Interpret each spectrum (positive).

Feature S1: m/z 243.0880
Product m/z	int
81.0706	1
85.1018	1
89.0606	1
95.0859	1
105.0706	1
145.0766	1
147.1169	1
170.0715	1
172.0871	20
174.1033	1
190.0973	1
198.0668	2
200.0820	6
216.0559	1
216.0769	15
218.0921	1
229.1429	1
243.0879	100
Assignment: C12H10N4O2, seen as [M+H]+. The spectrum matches lumichrome, [nH]1c(=O)[nH]c2nc3cc(C)c(C)cc3nc2c1=O (MSI level 2). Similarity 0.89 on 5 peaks. tR 0.1 min.
Assigned peaks: 172.0871 C10H10N3+ | 198.0668 C11H8N3O+ | 200.0820 C11H10N3O+ | 216.0769 C11H10N3O2+ | 243.0879 precursor

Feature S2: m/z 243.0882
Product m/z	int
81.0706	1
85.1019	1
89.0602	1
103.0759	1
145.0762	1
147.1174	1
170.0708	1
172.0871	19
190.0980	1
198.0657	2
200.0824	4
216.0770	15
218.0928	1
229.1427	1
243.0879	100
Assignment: C12H10N4O2, seen as [M+H]+. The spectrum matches lumichrome, Cc1cc2nc3[nH]c(=O)[nH]c(=O)c3nc2cc1C (MSI level 2). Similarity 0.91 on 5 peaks. tR 0.2 min.
Assigned peaks: 172.0871 C10H10N3+ | 200.0824 C11H10N3O+ | 216.0770 C11H10N3O2+ | 243.0879 precursor

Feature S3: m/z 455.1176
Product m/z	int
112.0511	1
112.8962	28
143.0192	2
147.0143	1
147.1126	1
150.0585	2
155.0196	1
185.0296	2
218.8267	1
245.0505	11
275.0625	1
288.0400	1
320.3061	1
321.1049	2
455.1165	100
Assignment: Unknown. tR 0.4 min.

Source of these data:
Organism or sample type: Mus musculus
Instrument: Q Exactive
Preparation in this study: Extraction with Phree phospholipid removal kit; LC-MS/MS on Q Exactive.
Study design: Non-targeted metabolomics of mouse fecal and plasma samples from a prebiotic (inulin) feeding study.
Run details: treatment: inulin prebiotic; extract: Phree phospholipid removal kit
Study: Plasma and Fecal Samples
Keywords: metabolomics, plasma
